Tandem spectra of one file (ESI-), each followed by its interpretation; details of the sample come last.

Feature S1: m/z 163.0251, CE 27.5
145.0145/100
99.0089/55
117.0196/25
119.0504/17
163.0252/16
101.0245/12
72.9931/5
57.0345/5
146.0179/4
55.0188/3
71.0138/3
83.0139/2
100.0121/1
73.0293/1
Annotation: The ion is C5H7O6-. Estimated probability 1.00.
Fragment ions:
  m/z 163.0252 C5H7O6- (precursor)
  m/z 145.0145 C5H5O5- (loss of H2O)
  m/z 117.0196 C4H5O4- (loss of CH2O2)
  m/z 101.0245 C4H5O3- (loss of CH2O3)
  m/z 99.0089 C4H3O3- (loss of CH2O2 + H2O)
  m/z 72.9931 C2HO3- (loss of C3H6O3)
  m/z 57.0345 C3H5O- (loss of C2H2O5)

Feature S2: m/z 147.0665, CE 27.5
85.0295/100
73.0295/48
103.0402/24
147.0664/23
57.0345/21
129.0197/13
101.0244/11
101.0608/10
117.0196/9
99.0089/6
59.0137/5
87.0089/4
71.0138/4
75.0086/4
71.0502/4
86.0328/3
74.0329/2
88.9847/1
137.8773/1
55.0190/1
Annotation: The ion is C6H11O4-. Estimated probability 1.00.
Fragment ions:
  m/z 147.0664 C6H11O4- (precursor)
  m/z 117.0196 C4H5O4- (loss of C2H6)
  m/z 103.0402 C4H7O3- (loss of C2H4O)
  m/z 101.0608 C5H9O2- (loss of CH2O2)
  m/z 101.0244 C4H5O3- (loss of C2H6O)
  m/z 99.0089 C4H3O3- (loss of C2H8O)
  m/z 87.0089 C3H3O3- (loss of C3H8O)
  m/z 85.0295 C4H5O2- (loss of C2H6O2)
  m/z 73.0295 C3H5O2- (loss of C3H6O2)
  m/z 59.0137 C2H3O2- (loss of C4H8O2)
  m/z 57.0345 C3H5O- (loss of C3H6O3)

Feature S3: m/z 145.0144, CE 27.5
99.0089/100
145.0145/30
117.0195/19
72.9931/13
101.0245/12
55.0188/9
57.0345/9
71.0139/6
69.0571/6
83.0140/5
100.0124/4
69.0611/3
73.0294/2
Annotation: The ion is C5H5O5-. Estimated probability 1.00.
Fragment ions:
  m/z 145.0145 C5H5O5- (precursor)
  m/z 117.0195 C4H5O4- (loss of CO)
  m/z 101.0245 C4H5O3- (loss of CO2)
  m/z 99.0089 C4H3O3- (loss of CH2O2)
  m/z 83.0140 C4H3O2- (loss of CH2O3)
  m/z 72.9931 C2HO3- (loss of C3H4O2)
  m/z 71.0139 C3H3O2- (loss of C2H2O3)
  m/z 57.0345 C3H5O- (loss of C2O4)
  m/z 55.0188 C3H3O- (loss of C2H2O4)

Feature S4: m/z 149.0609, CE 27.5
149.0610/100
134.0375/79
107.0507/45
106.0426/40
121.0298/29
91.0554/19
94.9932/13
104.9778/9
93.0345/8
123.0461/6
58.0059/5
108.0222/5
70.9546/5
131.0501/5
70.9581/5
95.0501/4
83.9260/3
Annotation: C9H9O2-; most likely C9H10O2 as [M-H]-. No structure assigned. Estimated probability 0.99.
Fragment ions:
  m/z 149.0610 C9H9O2- (precursor)
  m/z 134.0375 C8H6O2-•
  m/z 131.0501 C9H7O- (loss of H2O)
  m/z 123.0461 C7H7O2- (loss of C2H2)
  m/z 121.0298 C7H5O2- (loss of C2H4)
  m/z 107.0507 C7H7O- (loss of C2H2O)
  m/z 106.0426 C7H6O-•
  m/z 95.0501 C6H7O- (loss of C3H2O)
  m/z 93.0345 C6H5O- (loss of C3H4O)
  m/z 91.0554 C7H7- (loss of C2H2O2)
Structure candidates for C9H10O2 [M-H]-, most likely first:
  4-Hydroxyphenylacetone, CC(=O)Cc1ccc(O)cc1 (20%)
  Phenylacetylcarbinol, CC(=O)C(O)c1ccccc1 (14%)
  Benzyl acetate, CC(=O)OCc1ccccc1 (8%)
  not listed (58%)

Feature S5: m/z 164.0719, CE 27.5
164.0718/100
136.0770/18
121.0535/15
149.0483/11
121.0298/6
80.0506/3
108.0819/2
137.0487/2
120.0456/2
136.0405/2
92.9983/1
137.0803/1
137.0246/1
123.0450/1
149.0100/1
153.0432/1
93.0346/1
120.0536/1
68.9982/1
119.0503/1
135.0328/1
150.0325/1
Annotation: C9H10NO2-; most likely C9H11NO2 as [M-H]-. No structure assigned. Estimated probability 0.97.
Fragment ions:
  m/z 164.0718 C9H10NO2- (precursor)
  m/z 149.0483 C8H7NO2-•
  m/z 137.0487 C7H7NO2-•
  m/z 136.0770 C8H10NO- (loss of CO)
  m/z 136.0405 C7H6NO2- (loss of C2H4)
  m/z 123.0450 C7H7O2- (loss of C2H3N)
  m/z 121.0535 C7H7NO-•
  m/z 121.0298 C7H5O2- (loss of C2H5N)
  m/z 120.0456 C7H6NO- (loss of C2H4O)
  m/z 108.0819 C7H10N- (loss of C2O2)
  m/z 80.0506 C5H6N- (loss of C4H4O2)

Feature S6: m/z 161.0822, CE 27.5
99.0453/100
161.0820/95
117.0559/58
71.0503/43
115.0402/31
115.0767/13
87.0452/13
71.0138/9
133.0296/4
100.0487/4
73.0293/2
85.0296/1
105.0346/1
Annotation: The ion is C7H13O4-. Estimated probability 1.00.
Fragment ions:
  m/z 161.0820 C7H13O4- (precursor)
  m/z 117.0559 C5H9O3- (loss of C2H4O)
  m/z 115.0767 C6H11O2- (loss of CH2O2)
  m/z 115.0402 C5H7O3- (loss of C2H6O)
  m/z 99.0453 C5H7O2- (loss of C2H6O2)
  m/z 87.0452 C4H7O2- (loss of C3H6O2)
  m/z 71.0503 C4H7O- (loss of C3H6O3)
  m/z 71.0138 C3H3O2- (loss of C4H10O2)

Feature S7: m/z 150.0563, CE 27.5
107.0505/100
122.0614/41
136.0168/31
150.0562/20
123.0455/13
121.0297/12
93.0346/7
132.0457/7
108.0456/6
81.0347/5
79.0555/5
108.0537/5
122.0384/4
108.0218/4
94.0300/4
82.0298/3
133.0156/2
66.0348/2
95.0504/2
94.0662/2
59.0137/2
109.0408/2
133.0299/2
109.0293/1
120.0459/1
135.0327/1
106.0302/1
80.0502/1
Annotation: C8H8NO2-; most likely C8H9NO2 as [M-H]-. No structure assigned. Estimated probability 0.97.
Fragment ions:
  m/z 150.0562 C8H8NO2- (precursor)
  m/z 132.0457 C8H6NO- (loss of H2O)
  m/z 123.0455 C7H7O2- (loss of HCN)
  m/z 122.0614 C7H8NO- (loss of CO)
  m/z 121.0297 C7H5O2- (loss of CH3N)
  m/z 108.0456 C6H6NO- (loss of C2H2O)
  m/z 107.0505 C7H7O- (loss of HNCO)
  m/z 94.0300 C5H4NO- (loss of C3H4O)
  m/z 93.0346 C6H5O- (loss of C2H3NO)
  m/z 81.0347 C5H5O- (loss of C3H3NO)
  m/z 79.0555 C6H7- (loss of C2HNO2)
Structure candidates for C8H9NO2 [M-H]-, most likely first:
  4-Hydroxyphenylacetamide, NC(=O)Cc1ccc(O)cc1 (20%)
  2-(6-oxocyclohexa-2,4-dien-1-yl)acetamide, NC(=O)CC1C=CC=CC1=O (6%)
  not listed (74%)

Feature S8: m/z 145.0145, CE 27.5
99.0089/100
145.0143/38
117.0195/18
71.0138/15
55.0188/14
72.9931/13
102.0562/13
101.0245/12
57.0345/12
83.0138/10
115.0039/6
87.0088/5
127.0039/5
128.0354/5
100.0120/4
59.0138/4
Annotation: The ion is C5H5O5-. Estimated probability 1.00.
Fragment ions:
  m/z 145.0143 C5H5O5- (precursor)
  m/z 127.0039 C5H3O4- (loss of H2O)
  m/z 117.0195 C4H5O4- (loss of CO)
  m/z 115.0039 C4H3O4- (loss of CH2O)
  m/z 101.0245 C4H5O3- (loss of CO2)
  m/z 99.0089 C4H3O3- (loss of CH2O2)
  m/z 87.0088 C3H3O3- (loss of C2H2O2)
  m/z 83.0138 C4H3O2- (loss of CH2O3)
  m/z 72.9931 C2HO3- (loss of C3H4O2)
  m/z 71.0138 C3H3O2- (loss of C2H2O3)
  m/z 59.0138 C2H3O2- (loss of C3H2O3)
  m/z 57.0345 C3H5O- (loss of C2O4)
  m/z 55.0188 C3H3O- (loss of C2H2O4)

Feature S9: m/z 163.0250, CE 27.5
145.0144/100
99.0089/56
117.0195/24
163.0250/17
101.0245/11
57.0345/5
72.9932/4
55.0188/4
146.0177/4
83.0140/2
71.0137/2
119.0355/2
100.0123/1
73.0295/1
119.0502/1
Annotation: The ion is C5H7O6-. Estimated probability 1.00.
Fragment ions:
  m/z 163.0250 C5H7O6- (precursor)
  m/z 145.0144 C5H5O5- (loss of H2O)
  m/z 117.0195 C4H5O4- (loss of CH2O2)
  m/z 101.0245 C4H5O3- (loss of CH2O3)
  m/z 99.0089 C4H3O3- (loss of CH2O2 + H2O)
  m/z 72.9932 C2HO3- (loss of C3H6O3)
  m/z 57.0345 C3H5O- (loss of C2H2O5)

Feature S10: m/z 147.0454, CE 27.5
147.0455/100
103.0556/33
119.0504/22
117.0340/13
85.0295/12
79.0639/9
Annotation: The ion is C9H7O2-. Estimated probability 1.00.
Fragment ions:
  m/z 147.0455 C9H7O2- (precursor)
  m/z 119.0504 C8H7O- (loss of CO)
  m/z 117.0340 C8H5O- (loss of CH2O)
  m/z 103.0556 C8H7- (loss of CO2)

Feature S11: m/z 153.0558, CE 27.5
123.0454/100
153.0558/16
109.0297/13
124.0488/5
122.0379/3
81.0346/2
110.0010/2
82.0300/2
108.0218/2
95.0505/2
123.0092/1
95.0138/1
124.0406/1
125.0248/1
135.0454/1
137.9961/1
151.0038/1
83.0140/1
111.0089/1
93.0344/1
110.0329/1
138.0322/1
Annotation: The ion is C8H9O3-. Likely class: Phenols. Estimated probability 1.00.
Fragment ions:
  m/z 153.0558 C8H9O3- (precursor)
  m/z 123.0454 C7H7O2- (loss of CH2O)
  m/z 109.0297 C6H5O2- (loss of C2H4O)

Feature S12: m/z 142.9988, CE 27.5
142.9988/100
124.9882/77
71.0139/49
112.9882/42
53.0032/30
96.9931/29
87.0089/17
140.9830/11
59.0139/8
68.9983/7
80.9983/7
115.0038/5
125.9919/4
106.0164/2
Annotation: The ion is C5H3O5-. Estimated probability 0.99.
Fragment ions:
  m/z 142.9988 C5H3O5- (precursor)
  m/z 115.0038 C4H3O4- (loss of CO)
  m/z 112.9882 C4HO4- (loss of CH2O)
  m/z 96.9931 C4HO3- (loss of CH2O2)
  m/z 87.0089 C3H3O3- (loss of C2O2)
  m/z 80.9983 C4HO2- (loss of CH2O3)
  m/z 71.0139 C3H3O2- (loss of C2O3)
  m/z 68.9983 C3HO2- (loss of C2H2O3)
  m/z 59.0139 C2H3O2- (loss of C3O3)
  m/z 53.0032 C3HO- (loss of C2H2O4)

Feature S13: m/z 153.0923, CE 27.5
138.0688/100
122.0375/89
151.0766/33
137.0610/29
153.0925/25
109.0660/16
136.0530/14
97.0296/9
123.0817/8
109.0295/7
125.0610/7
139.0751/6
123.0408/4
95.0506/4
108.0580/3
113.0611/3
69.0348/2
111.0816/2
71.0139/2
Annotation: C9H13O2-; most likely C9H14O2 as [M-H]-. No structure assigned. Likely class: Organooxygen compounds. Estimated probability 0.99.
Fragment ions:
  m/z 153.0925 C9H13O2- (precursor)
  m/z 138.0688 C8H10O2-•
  m/z 137.0610 C8H9O2- (loss of CH4)
  m/z 125.0610 C7H9O2- (loss of C2H4)
  m/z 123.0817 C8H11O- (loss of CH2O)
  m/z 109.0660 C7H9O- (loss of C2H4O)
  m/z 109.0295 C6H5O2- (loss of C3H8)
  m/z 97.0296 C5H5O2- (loss of C4H8)
Structure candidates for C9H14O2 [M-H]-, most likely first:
  CC1=C(O)C(=O)CC(C)(C)C1 (17%)
  2-hydroxy-3,4,4-trimethylcyclohex-2-en-1-one, CC1=C(O)C(=O)CCC1(C)C (10%)
  CC1=C(O)C(=O)C(C)(C)C1C (in silico) (4%)
  not listed (69%)

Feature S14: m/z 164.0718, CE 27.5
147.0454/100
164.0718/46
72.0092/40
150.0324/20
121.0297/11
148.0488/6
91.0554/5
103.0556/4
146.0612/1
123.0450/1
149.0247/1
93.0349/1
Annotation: [M-H]- of Phenylalanine (C9H11NO2); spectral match. NC(Cc1ccccc1)C(=O)O Regioisomers cannot be ruled out by MS2. Belongs to Organic acids and derivatives / Carboxylic acids and derivatives. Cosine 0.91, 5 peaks.
Fragment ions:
  m/z 164.0718 C9H10NO2- (precursor)
  m/z 147.0454 C9H7O2- (loss of NH3)
  m/z 146.0612 C9H8NO- (loss of H2O)
  m/z 121.0297 C7H5O2- (loss of C2H5N)
  m/z 103.0556 C8H7- (loss of CH3NO2)
  m/z 91.0554 C7H7- (loss of C2H3NO2)
  m/z 72.0092 C2H2NO2- (loss of C7H8)

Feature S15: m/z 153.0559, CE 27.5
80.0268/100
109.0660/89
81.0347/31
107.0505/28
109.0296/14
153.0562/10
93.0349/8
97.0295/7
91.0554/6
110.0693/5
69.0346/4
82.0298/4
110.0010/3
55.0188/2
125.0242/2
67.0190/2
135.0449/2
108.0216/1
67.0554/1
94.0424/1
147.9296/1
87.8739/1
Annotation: The ion is C8H9O3-. Estimated probability 1.00.
Fragment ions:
  m/z 153.0562 C8H9O3- (precursor)
  m/z 109.0660 C7H9O- (loss of CO2)
  m/z 109.0296 C6H5O2- (loss of C2H4O)
  m/z 107.0505 C7H7O- (loss of CH2O2)
  m/z 97.0295 C5H5O2- (loss of C3H4O)
  m/z 93.0349 C6H5O- (loss of C2H4O2)
  m/z 91.0554 C7H7- (loss of CH2O3)
  m/z 81.0347 C5H5O- (loss of C3H4O2)
  m/z 80.0268 C5H4O-•

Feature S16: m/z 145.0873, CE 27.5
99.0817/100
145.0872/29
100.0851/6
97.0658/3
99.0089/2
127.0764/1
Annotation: The ion is C7H13O3-. Estimated probability 1.00.
Fragment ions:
  m/z 145.0872 C7H13O3- (precursor)
  m/z 99.0817 C6H11O- (loss of CH2O2)

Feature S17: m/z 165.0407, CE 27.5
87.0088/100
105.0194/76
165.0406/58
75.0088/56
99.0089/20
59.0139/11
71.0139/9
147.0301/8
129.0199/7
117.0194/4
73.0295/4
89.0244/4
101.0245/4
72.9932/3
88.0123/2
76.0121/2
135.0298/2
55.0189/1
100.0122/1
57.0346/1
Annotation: The ion is C5H9O6-. Likely class: Organooxygen compounds. Estimated probability 1.00.
Fragment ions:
  m/z 165.0406 C5H9O6- (precursor)
  m/z 147.0301 C5H7O5- (loss of H2O)
  m/z 129.0199 C5H5O4- (loss of 2 H2O)
  m/z 117.0194 C4H5O4- (loss of CH4O2)
  m/z 105.0194 C3H5O4- (loss of C2H4O2)
  m/z 99.0089 C4H3O3- (loss of CH6O3)
  m/z 87.0088 C3H3O3- (loss of C2H6O3)
  m/z 75.0088 C2H3O3- (loss of C3H6O3)
  m/z 71.0139 C3H3O2- (loss of C2H6O4)
  m/z 59.0139 C2H3O2- (loss of C3H6O4)

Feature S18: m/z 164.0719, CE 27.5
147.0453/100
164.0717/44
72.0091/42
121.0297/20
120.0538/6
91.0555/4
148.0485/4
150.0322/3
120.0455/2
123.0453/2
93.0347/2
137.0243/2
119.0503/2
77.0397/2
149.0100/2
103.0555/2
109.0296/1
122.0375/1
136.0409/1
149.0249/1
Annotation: [M-H]- of Phenylalanine (C9H11NO2); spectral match. NC(Cc1ccccc1)C(=O)O. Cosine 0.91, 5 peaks.
Fragment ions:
  m/z 164.0717 C9H10NO2- (precursor)
  m/z 147.0453 C9H7O2- (loss of NH3)
  m/z 121.0297 C7H5O2- (loss of C2H5N)
  m/z 119.0503 C8H7O- (loss of CH3NO)
  m/z 72.0091 C2H2NO2- (loss of C7H8)

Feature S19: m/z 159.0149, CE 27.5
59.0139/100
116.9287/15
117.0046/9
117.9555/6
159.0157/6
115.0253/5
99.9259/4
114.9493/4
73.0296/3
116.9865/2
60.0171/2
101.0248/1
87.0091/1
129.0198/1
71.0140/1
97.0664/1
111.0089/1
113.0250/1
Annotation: Unassigned.

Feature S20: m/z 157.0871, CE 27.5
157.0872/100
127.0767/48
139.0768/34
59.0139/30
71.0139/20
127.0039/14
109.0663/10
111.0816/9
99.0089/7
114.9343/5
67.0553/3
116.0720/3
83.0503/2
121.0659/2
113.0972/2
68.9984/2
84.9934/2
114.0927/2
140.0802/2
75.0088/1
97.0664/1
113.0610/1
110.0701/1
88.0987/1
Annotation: The ion is C8H13O3-. Estimated probability 1.00.
Fragment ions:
  m/z 157.0872 C8H13O3- (precursor)
  m/z 139.0768 C8H11O2- (loss of H2O)
  m/z 127.0767 C7H11O2- (loss of CH2O)
  m/z 121.0659 C8H9O- (loss of 2 H2O)
  m/z 113.0972 C7H13O- (loss of CO2)
  m/z 111.0816 C7H11O- (loss of CH2O2)
  m/z 109.0663 C7H9O- (loss of CH4O2)
  m/z 99.0089 C4H3O3- (loss of C4H10)
  m/z 83.0503 C5H7O- (loss of C3H6O2)
  m/z 71.0139 C3H3O2- (loss of C5H10O)
  m/z 68.9984 C3HO2- (loss of C5H12O)
  m/z 67.0553 C5H7- (loss of C3H6O3)
  m/z 59.0139 C2H3O2- (loss of C6H10O)

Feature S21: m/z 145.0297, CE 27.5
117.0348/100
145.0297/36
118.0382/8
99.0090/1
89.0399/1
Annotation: C9H5O2-; most likely C9H6O2 as [M-H]-. No structure assigned. Estimated probability 0.98.
Fragment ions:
  m/z 145.0297 C9H5O2- (precursor)
  m/z 117.0348 C8H5O- (loss of CO)
Structure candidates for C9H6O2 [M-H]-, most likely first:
  4-hydroxyinden-1-one, O=C1C=Cc2c(O)cccc21 (18%)
  2-hydroxyinden-1-one, O=C1C(O)=Cc2ccccc21 (10%)
  Coumarin, O=c1ccc2ccccc2o1 (8%)
  not listed (64%)

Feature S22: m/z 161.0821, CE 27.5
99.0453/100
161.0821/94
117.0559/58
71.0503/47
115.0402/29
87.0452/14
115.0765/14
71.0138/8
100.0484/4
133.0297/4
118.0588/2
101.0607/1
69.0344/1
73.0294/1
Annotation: The ion is C7H13O4-. Estimated probability 1.00.
Fragment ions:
  m/z 161.0821 C7H13O4- (precursor)
  m/z 117.0559 C5H9O3- (loss of C2H4O)
  m/z 115.0765 C6H11O2- (loss of CH2O2)
  m/z 115.0402 C5H7O3- (loss of C2H6O)
  m/z 99.0453 C5H7O2- (loss of C2H6O2)
  m/z 87.0452 C4H7O2- (loss of C3H6O2)
  m/z 71.0503 C4H7O- (loss of C3H6O3)
  m/z 71.0138 C3H3O2- (loss of C4H10O2)

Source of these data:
Source given for the study: Stachyurus yunnanensis
Mass spectrometer: Q Exactive
Title: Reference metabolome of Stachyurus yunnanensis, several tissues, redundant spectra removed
